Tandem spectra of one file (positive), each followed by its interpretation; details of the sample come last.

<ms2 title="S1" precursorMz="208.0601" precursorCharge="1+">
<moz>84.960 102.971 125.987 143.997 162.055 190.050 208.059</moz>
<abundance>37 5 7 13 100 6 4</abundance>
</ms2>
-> C10H10NO4+; most likely C10H9NO4 as [M+H]+. No structure assigned. Likely class: Indoles and derivatives. (p = 0.95). RT 62 s.
Fragment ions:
208.059 C10H10NO4+ precursor
190.050 C10H8NO3+
162.055 C9H8NO2+
Structure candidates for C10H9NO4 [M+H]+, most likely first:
0.09 2-(6-hydroxy-2-oxo-1,3-dihydroindol-3-yl)acetic acid, O=C(O)CC1C(=O)Nc2cc(O)ccc21
0.06 2-(7-hydroxy-2-oxo-1,3-dihydroindol-3-yl)acetic acid, O=C(O)CC1C(=O)Nc2c(O)cccc21
0.04 2-(5-hydroxy-2-oxo-1,3-dihydroindol-3-yl)acetic acid, O=C(O)CC1C(=O)Nc2ccc(O)cc21 (in silico)
0.03 2-(5,6-dihydroxy-1H-indol-3-yl)acetic acid, O=C(O)Cc1c[nH]c2cc(O)c(O)cc12
0.78 not listed

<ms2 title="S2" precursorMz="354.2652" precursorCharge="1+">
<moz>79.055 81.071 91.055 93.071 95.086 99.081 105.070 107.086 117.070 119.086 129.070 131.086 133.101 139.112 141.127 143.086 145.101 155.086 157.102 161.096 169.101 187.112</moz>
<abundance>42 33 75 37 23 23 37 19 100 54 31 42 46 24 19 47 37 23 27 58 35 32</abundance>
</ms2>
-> C20H36NO4+; most likely C20H32O4 as [M+NH4]+. No structure assigned. (p = 0.98). RT 531 s.
Fragment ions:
187.112 C13H15O+
169.101 C13H13+
161.096 C11H13O+
157.102 C12H13+
155.086 C12H11+
145.101 C11H13+
143.086 C11H11+
141.127 C9H17O+
139.112 C9H15O+
133.101 C10H13+
131.086 C10H11+
129.070 C10H9+
119.086 C9H11+
117.070 C9H9+
107.086 C8H11+
105.070 C8H9+
99.081 C6H11O+
95.086 C7H11+
93.071 C7H9+
91.055 C7H7+
81.071 C6H9+
79.055 C6H7+

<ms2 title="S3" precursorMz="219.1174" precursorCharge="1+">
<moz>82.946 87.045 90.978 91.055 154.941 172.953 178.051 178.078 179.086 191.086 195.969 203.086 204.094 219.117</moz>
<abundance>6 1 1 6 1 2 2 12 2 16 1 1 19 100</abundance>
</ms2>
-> Composition C17H15+; not identified further. (p = 0.99). RT 355 s.
Fragment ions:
219.117 C17H15+ precursor
204.094 C16H12+•
203.086 C16H11+
191.086 C15H11+
179.086 C14H11+
178.078 C14H10+•
91.055 C7H7+

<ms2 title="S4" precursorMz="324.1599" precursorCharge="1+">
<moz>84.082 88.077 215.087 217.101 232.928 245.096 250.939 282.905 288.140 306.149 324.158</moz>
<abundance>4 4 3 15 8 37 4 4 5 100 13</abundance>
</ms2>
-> C20H22NO3+; most likely C20H21NO3 as [M+H]+. No structure assigned. (p = 0.82). RT 284 s.
Fragment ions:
324.158 C20H22NO3+ precursor
306.149 C20H20NO2+
288.140 C20H18NO+
245.096 C18H13O+
217.101 C17H13+
84.082 C5H10N+
Structure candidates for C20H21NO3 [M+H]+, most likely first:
0.11 CN1CCC(O)(C2(O)c3ccccc3C(=O)c3ccccc32)CC1 (in silico)
0.03 C[N+](C)([O-])CCC=C1c2ccccc2C(=O)C(O)c2ccccc21 (in silico)
0.03 CN1CCC(C2(O)c3ccccc3OC(=O)c3ccccc32)CC1 (in silico)
0.83 not listed

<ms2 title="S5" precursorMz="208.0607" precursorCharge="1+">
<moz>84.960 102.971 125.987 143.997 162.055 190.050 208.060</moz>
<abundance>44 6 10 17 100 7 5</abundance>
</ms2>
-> C10H10NO4+; most likely C10H9NO4 as [M+H]+. No structure assigned. Likely class: Indoles and derivatives. (p = 0.95). RT 33 s.
Fragment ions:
208.060 C10H10NO4+ precursor
190.050 C10H8NO3+
162.055 C9H8NO2+
Structure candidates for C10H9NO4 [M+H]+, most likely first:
0.09 2-(6-hydroxy-2-oxo-1,3-dihydroindol-3-yl)acetic acid, O=C(O)CC1C(=O)Nc2cc(O)ccc21
0.06 2-(7-hydroxy-2-oxo-1,3-dihydroindol-3-yl)acetic acid, O=C(O)CC1C(=O)Nc2c(O)cccc21
0.04 2-(5-hydroxy-2-oxo-1,3-dihydroindol-3-yl)acetic acid, O=C(O)CC1C(=O)Nc2ccc(O)cc21 (in silico)
0.03 2-(5,6-dihydroxy-1H-indol-3-yl)acetic acid, O=C(O)Cc1c[nH]c2cc(O)c(O)cc12
0.78 not listed

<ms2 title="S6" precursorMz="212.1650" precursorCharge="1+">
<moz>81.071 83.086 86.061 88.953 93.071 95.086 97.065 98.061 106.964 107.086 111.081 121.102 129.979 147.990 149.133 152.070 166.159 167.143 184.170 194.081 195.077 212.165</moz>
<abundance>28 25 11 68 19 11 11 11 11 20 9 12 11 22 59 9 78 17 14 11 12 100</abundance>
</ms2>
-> Composition C12H22NO2+; not identified further. (p = 1.00). RT 340 s.
Fragment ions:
212.165 C12H22NO2+ precursor
184.170 C11H22NO+
167.143 C11H19O+
166.159 C11H20N+
149.133 C11H17+
121.102 C9H13+
111.081 C7H11O+
107.086 C8H11+
98.061 C5H8NO+
97.065 C6H9O+
95.086 C7H11+
93.071 C7H9+
86.061 C4H8NO+
83.086 C6H11+
81.071 C6H9+

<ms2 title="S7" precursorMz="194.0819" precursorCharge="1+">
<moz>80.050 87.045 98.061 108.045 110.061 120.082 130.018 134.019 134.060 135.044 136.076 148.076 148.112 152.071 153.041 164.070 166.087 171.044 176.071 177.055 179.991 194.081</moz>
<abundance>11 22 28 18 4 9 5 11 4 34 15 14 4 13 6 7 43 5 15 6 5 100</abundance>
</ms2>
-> Composition C10H12NO3+; not identified further. (p = 0.99). RT 18 s.
Fragment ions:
194.081 C10H12NO3+ precursor
177.055 C10H9O3+
176.071 C10H10NO2+
166.087 C9H12NO2+
164.070 C9H10NO2+
152.071 C8H10NO2+
148.076 C9H10NO+
136.076 C8H10NO+
135.044 C8H7O2+
134.060 C8H8NO+
120.082 C8H10N+
110.061 C6H8NO+
108.045 C6H6NO+
98.061 C5H8NO+
87.045 C4H7O2+
80.050 C5H6N+

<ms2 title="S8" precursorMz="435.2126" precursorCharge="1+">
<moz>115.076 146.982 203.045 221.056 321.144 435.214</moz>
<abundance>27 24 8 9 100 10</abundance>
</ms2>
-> C18H37NaO8P+; most likely C18H37O8P as [M+Na]+. No structure assigned. Likely class: Organic phosphoric acids and derivatives. (p = 0.98). RT 550 s.
Fragment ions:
435.214 C18H37NaO8P+ precursor
321.144 C12H27NaO6P+
221.056 C6H15NaO5P+
203.045 C6H13NaO4P+
146.982 C2H5NaO4P+
115.076 C6H11O2+
Structure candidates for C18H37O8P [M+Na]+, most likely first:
0.11 bis(2-butoxyethyl) 2-(4-oxobutoxy)ethyl phosphate, CCCCOCCOP(=O)(OCCOCCCC)OCCOCCCC=O
0.08 CCCCOCCOP(=O)(OCCOCCCC)OCCOC(=O)CCC (in silico)
0.03 CCCCOCCOP(=O)(OCCOCCCC)OCCOC(=O)C(C)C (in silico)
0.78 not listed

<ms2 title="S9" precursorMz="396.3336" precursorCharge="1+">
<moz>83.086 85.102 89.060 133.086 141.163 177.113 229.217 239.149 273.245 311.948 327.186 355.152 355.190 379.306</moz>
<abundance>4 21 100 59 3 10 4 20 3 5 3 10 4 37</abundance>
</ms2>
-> C20H46NO6+; most likely C20H42O6 as [M+NH4]+. No structure assigned. (p = 0.95). RT 554 s.
Fragment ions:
379.306 C20H43O6+
177.113 C8H17O4+
133.086 C6H13O3+
89.060 C4H9O2+
85.102 C6H13+
Structure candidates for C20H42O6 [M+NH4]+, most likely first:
0.52 2-[2-[2-[2-(2-decoxyethoxy)ethoxy]ethoxy]ethoxy]ethanol, CCCCCCCCCCOCCOCCOCCOCCOCCO
0.06 CCCCC(C)CCCCOCCOCCOCCOCCOCCO
0.05 CCCCCCC(C)CCOCCOCCOCCOCCOCCO
0.04 CC(C)CCCCCCCOCCOCCOCCOCCOCCO
0.04 CCCCCC(C)CCCOCCOCCOCCOCCOCCO
0.29 not listed

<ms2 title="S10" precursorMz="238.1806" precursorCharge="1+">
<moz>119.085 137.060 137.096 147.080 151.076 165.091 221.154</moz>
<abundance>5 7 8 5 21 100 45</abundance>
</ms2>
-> Composition C14H24NO2+; not identified further. (p = 1.00). RT 545 s.
Fragment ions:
221.154 C14H21O2+
165.091 C10H13O2+
151.076 C9H11O2+
137.096 C9H13O+
137.060 C8H9O2+
119.085 C9H11+

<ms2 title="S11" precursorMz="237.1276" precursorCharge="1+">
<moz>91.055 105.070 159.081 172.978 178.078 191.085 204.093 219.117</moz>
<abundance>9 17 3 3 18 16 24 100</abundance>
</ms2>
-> Composition C17H17O+; not identified further. (p = 1.00). RT 356 s.
Fragment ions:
219.117 C17H15+
204.093 C16H12+•
191.085 C15H11+
178.078 C14H10+•
105.070 C8H9+
91.055 C7H7+

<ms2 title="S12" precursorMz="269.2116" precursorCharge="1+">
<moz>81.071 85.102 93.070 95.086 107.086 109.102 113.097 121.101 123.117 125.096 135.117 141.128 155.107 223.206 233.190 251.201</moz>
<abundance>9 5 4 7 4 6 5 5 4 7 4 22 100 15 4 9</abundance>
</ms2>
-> Composition C16H29O3+; not identified further. (p = 0.99). RT 548 s.
Fragment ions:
251.201 C16H27O2+
223.206 C15H27O+
155.107 C9H15O2+
141.128 C9H17O+
125.096 C8H13O+
121.101 C9H13+
113.097 C7H13O+
109.102 C8H13+
95.086 C7H11+
85.102 C6H13+
81.071 C6H9+

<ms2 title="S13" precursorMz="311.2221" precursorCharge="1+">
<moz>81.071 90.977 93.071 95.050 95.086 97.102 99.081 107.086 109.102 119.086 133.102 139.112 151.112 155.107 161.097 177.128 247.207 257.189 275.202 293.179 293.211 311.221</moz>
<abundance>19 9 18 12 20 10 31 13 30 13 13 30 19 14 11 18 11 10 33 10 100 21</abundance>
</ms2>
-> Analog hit: FA 18:2;O | [M+H]+ | delta +13.9793 | +O -H2. (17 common, 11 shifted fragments) Ion C18H31O4+, neutral C18H30O4. The link is tentative. RT 413 s.
Fragment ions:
311.221 C18H31O4+ precursor
293.211 C18H29O3+
275.202 C18H27O2+
247.207 C17H27O+
177.128 C12H17O+
161.097 C11H13O+
151.112 C10H15O+
139.112 C9H15O+
133.102 C10H13+
119.086 C9H11+
109.102 C8H13+
107.086 C8H11+
99.081 C6H11O+
97.102 C7H13+
95.086 C7H11+
95.050 C6H7O+
93.071 C7H9+
81.071 C6H9+

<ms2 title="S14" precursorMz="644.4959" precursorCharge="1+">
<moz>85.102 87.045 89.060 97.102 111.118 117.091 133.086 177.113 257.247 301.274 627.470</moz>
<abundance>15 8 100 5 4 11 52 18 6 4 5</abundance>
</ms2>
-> Level 3: related to the [M+NH4]+ ion of Polidocanol, CCCCCCCCCCCCOCCOCCOCCOCCOCCOCCOCCOCCOCCO, with +C2H4O (+44.0262 Da). (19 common, 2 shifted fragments) So [M+NH4]+ of C32H66O11. The scaffold is a hypothesis. RT 586 s.
Fragment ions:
627.470 C32H67O11+
301.274 C18H37O3+
257.247 C16H33O2+
177.113 C8H17O4+
133.086 C6H13O3+
117.091 C6H13O2+
111.118 C8H15+
97.102 C7H13+
89.060 C4H9O2+
87.045 C4H7O2+
85.102 C6H13+

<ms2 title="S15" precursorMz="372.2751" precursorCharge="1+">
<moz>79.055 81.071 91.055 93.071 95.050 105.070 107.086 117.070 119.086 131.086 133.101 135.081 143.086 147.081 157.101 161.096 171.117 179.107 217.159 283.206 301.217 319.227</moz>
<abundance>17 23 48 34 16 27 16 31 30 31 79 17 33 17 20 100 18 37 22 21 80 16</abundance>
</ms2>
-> C20H38NO5+; most likely C20H34O5 as [M+NH4]+. No structure assigned. (p = 0.92). RT 427 s.
Fragment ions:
319.227 C20H31O3+
301.217 C20H29O2+
283.206 C20H27O+
179.107 C11H15O2+
171.117 C13H15+
161.096 C11H13O+
157.101 C12H13+
147.081 C10H11O+
143.086 C11H11+
135.081 C9H11O+
133.101 C10H13+
131.086 C10H11+
119.086 C9H11+
117.070 C9H9+
107.086 C8H11+
105.070 C8H9+
95.050 C6H7O+
93.071 C7H9+
91.055 C7H7+
81.071 C6H9+
79.055 C6H7+
Structure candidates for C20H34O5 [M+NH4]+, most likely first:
0.35 13,14-dihydro-15-keto-PGF2alpha (LMFA03010027), CCCCCC(=O)CCC1C(O)CC(O)C1CC=CCCCC(=O)O
0.65 not listed

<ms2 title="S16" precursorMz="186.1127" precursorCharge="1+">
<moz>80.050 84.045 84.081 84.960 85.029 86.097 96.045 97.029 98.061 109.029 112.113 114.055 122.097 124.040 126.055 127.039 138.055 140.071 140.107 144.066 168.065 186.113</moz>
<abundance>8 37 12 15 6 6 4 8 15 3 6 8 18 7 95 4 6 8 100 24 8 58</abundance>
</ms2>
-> Composition C9H16NO3+; not identified further. (p = 0.99). RT 220 s.
Fragment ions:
186.113 C9H16NO3+ precursor
144.066 C6H10NO3+
140.107 C8H14NO+
140.071 C7H10NO2+
138.055 C7H8NO2+
127.039 C6H7O3+
126.055 C6H8NO2+
124.040 C6H6NO2+
122.097 C8H12N+
114.055 C5H8NO2+
112.113 C7H14N+
98.061 C5H8NO+
97.029 C5H5O2+
96.045 C5H6NO+
86.097 C5H12N+
85.029 C4H5O2+
84.081 C5H10N+
84.045 C4H6NO+
80.050 C5H6N+

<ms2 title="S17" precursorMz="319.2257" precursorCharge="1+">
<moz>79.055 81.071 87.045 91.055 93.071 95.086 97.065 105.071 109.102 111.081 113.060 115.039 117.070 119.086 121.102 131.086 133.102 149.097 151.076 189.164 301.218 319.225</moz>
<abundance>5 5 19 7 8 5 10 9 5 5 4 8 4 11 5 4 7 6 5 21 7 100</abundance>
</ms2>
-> Composition C18H32NaO3+; not identified further. Another ion of the same compound would help confirm this. (p = 0.97). RT 585 s.
Fragment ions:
319.225 C18H32NaO3+ precursor
189.164 C14H21+
151.076 C9H11O2+
149.097 C10H13O+
133.102 C10H13+
131.086 C10H11+
121.102 C9H13+
119.086 C9H11+
117.070 C9H9+
115.039 C5H7O3+
113.060 C6H9O2+
111.081 C7H11O+
109.102 C8H13+
105.071 C8H9+
97.065 C6H9O+
95.086 C7H11+
93.071 C7H9+
91.055 C7H7+
87.045 C4H7O2+
81.071 C6H9+
79.055 C6H7+

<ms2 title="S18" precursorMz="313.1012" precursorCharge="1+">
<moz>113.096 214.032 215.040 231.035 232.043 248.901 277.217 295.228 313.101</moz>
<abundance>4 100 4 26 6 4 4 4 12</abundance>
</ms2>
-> Tentative composition C17H17N2O2S+. (p = 0.69). RT 417 s.
Fragment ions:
313.101 C17H17N2O2S+ precursor
232.043 C12H10NO2S+
231.035 C12H9NO2S+•
214.032 C12H8NOS+

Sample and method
Organism: Mus musculus
MS platform: Q Exactive
Study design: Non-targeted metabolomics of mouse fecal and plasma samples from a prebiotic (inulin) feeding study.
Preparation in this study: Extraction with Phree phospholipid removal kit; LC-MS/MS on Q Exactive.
Material: plasma
Extract: Phree phospholipid removal kit
Treatment: inulin prebiotic
Study: Plasma and Fecal Samples
Tags: metabolomics, plasma
Repository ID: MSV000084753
